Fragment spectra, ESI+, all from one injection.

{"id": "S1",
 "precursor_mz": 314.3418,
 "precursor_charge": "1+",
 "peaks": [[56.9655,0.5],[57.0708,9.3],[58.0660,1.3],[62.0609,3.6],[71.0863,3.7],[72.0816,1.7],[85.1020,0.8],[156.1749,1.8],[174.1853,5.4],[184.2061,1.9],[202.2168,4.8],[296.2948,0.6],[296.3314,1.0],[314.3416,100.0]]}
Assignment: C20H44NO+; most likely C20H43NO as [M+H]+. No structure assigned. Class: Organonitrogen compounds. CE 27.5.
Annotated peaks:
314.3416: C20H44NO+ (precursor)
296.3314: C20H42N+
202.2168: C12H28NO+
184.2061: C12H26N+
174.1853: C10H24NO+
156.1749: C10H22N+
85.1020: C6H13+
72.0816: C4H10N+
71.0863: C5H11+
62.0609: C2H8NO+
58.0660: C3H8N+
57.0708: C4H9+
Ranked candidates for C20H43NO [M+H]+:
2-[decyl(octyl)amino]ethanol, CCCCCCCCCCN(CCO)CCCCCCCC, p=0.44
none of these, p=0.56

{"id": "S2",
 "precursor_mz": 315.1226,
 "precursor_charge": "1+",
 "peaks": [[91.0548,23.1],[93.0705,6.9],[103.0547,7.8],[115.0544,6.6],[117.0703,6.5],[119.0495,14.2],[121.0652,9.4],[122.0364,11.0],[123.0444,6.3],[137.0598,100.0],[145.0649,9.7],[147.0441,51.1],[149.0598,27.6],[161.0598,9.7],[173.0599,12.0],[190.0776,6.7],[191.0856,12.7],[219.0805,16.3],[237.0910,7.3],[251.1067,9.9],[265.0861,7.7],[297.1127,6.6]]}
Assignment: C18H19O5+; most likely C18H18O5 as [M+H]+. No structure assigned. CE 27.5.
Annotated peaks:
297.1127: C18H17O4+
265.0861: C17H13O3+
251.1067: C17H15O2+
237.0910: C16H13O2+
219.0805: C16H11O+
191.0856: C15H11+
173.0599: C11H9O2+
161.0598: C10H9O2+
149.0598: C9H9O2+
147.0441: C9H7O2+
145.0649: C10H9O+
137.0598: C8H9O2+
123.0444: C7H7O2+
122.0364: C7H6O2+•
121.0652: C8H9O+
119.0495: C8H7O+
117.0703: C9H9+
115.0544: C9H7+
103.0547: C8H7+
93.0705: C7H9+
91.0548: C7H7+
Ranked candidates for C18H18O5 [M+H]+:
COc1cc(C2Cc3cc(C=CCO)cc(O)c3O2)ccc1O (in silico), p=0.11
COc1cc(C(O)COc2ccc(C=CC=O)cc2)ccc1O, p=0.07
none of these, p=0.82

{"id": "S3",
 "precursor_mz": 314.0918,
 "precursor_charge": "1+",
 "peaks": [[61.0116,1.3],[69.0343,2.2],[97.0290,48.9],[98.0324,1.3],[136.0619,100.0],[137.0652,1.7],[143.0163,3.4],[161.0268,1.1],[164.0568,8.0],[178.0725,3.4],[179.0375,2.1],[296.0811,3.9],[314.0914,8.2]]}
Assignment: [M+H]+, C11H15N5O4S, CS(=O)CC1OC(n2cnc3c(N)ncnc32)C(O)C1O, 5'-Deoxy-5'-(methylsulfinyl)adenosine [level 2]. Belongs to Nucleosides, nucleotides, and analogues > 5'-deoxyribonucleosides. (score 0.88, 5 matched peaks). CE 27.5.
Annotated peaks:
314.0914: C11H16N5O4S+ (precursor)
178.0725: C7H8N5O+
164.0568: C6H6N5O+
143.0163: C6H7O2S+
136.0619: C5H6N5+ protonated adenine
97.0290: C5H5O2+
69.0343: C4H5O+
61.0116: C2H5S+

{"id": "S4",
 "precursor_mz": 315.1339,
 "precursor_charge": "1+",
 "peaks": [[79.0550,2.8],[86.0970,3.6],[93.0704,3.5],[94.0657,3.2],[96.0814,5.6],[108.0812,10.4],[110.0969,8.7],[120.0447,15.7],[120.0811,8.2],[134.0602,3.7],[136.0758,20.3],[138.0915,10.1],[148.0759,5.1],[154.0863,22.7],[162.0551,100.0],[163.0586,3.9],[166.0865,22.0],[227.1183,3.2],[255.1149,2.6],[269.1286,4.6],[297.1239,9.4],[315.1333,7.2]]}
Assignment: C17H19N2O4+; most likely C17H18N2O4 as [M+H]+. No structure assigned. CE 27.5.
Annotated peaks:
315.1333: C17H19N2O4+ (precursor)
297.1239: C17H17N2O3+
269.1286: C16H17N2O2+
166.0865: C9H12NO2+
162.0551: C9H8NO2+
154.0863: C8H12NO2+
148.0759: C9H10NO+
138.0915: C8H12NO+
136.0758: C8H10NO+
120.0811: C8H10N+
120.0447: C7H6NO+
110.0969: C7H12N+
108.0812: C7H10N+
96.0814: C6H10N+

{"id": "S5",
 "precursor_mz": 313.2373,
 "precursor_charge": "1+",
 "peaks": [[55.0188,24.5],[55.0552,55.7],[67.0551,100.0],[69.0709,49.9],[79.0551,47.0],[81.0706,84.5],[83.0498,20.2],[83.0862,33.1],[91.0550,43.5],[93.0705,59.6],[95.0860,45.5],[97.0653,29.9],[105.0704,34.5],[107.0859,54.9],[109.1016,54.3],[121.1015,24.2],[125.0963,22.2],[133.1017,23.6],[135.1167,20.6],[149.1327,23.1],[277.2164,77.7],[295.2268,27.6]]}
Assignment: Ion formula C18H33O4+; adduct and structure open. CE 27.5.
Annotated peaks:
295.2268: C18H31O3+
277.2164: C18H29O2+
149.1327: C11H17+
135.1167: C10H15+
133.1017: C10H13+
125.0963: C8H13O+
121.1015: C9H13+
109.1016: C8H13+
107.0859: C8H11+
105.0704: C8H9+
97.0653: C6H9O+
95.0860: C7H11+
93.0705: C7H9+
91.0550: C7H7+
83.0862: C6H11+
83.0498: C5H7O+
81.0706: C6H9+
79.0551: C6H7+
69.0709: C5H9+
67.0551: C5H7+
55.0552: C4H7+
55.0188: C3H3O+

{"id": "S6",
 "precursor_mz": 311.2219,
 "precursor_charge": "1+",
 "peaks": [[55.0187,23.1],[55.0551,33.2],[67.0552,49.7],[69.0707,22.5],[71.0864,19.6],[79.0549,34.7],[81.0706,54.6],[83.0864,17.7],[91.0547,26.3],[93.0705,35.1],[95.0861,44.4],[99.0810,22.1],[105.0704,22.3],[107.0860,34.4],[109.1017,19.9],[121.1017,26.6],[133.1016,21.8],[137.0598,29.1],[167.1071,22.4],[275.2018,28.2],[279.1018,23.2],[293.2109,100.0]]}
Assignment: Ion formula C18H31O4+; adduct and structure open. CE 27.5.
Annotated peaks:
293.2109: C18H29O3+
275.2018: C18H27O2+
167.1071: C10H15O2+
137.0598: C8H9O2+
133.1016: C10H13+
121.1017: C9H13+
109.1017: C8H13+
107.0860: C8H11+
105.0704: C8H9+
99.0810: C6H11O+
95.0861: C7H11+
93.0705: C7H9+
91.0547: C7H7+
83.0864: C6H11+
81.0706: C6H9+
79.0549: C6H7+
71.0864: C5H11+
69.0707: C5H9+
67.0552: C5H7+
55.0551: C4H7+
55.0187: C3H3O+

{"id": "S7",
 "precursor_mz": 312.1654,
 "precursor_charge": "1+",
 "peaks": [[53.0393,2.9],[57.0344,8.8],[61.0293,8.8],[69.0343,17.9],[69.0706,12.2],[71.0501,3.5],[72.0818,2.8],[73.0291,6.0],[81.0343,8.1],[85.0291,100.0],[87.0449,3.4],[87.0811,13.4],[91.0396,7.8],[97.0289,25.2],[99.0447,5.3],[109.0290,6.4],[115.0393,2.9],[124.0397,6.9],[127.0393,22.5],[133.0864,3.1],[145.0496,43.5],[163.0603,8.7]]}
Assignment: C12H26NO8+; most likely C12H22O8 as [M+NH4]+. No structure assigned. CE 27.5.
Annotated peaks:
163.0603: C6H11O5+
145.0496: C6H9O4+
127.0393: C6H7O3+
109.0290: C6H5O2+
99.0447: C5H7O2+
97.0289: C5H5O2+
91.0396: C3H7O3+
87.0811: C5H11O+
85.0291: C4H5O2+
81.0343: C5H5O+
73.0291: C3H5O2+
69.0706: C5H9+
69.0343: C4H5O+
61.0293: C2H5O2+
57.0344: C3H5O+

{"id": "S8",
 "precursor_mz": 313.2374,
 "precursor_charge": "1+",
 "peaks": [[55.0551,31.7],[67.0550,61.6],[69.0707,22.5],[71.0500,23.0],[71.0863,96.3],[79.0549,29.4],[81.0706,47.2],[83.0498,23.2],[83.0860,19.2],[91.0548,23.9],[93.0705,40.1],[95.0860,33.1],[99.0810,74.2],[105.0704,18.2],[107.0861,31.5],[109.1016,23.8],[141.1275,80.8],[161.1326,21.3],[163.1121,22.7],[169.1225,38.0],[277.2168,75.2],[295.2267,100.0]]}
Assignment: Ion formula C18H33O4+; adduct and structure open. CE 27.5.
Annotated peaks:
295.2267: C18H31O3+
277.2168: C18H29O2+
169.1225: C10H17O2+
163.1121: C11H15O+
161.1326: C12H17+
141.1275: C9H17O+
109.1016: C8H13+
107.0861: C8H11+
105.0704: C8H9+
99.0810: C6H11O+
95.0860: C7H11+
93.0705: C7H9+
91.0548: C7H7+
83.0860: C6H11+
83.0498: C5H7O+
81.0706: C6H9+
79.0549: C6H7+
71.0863: C5H11+
71.0500: C4H7O+
69.0707: C5H9+
67.0550: C5H7+
55.0551: C4H7+
Ranked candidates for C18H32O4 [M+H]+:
CCCCCC(=O)CCCC(=O)CCCCCCCC(=O)O (in silico), p=0.08
none of these, p=0.92

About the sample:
Species named by the depositors: Platycodon grandiflorus
Mass spectrometer: Q Exactive
Dataset: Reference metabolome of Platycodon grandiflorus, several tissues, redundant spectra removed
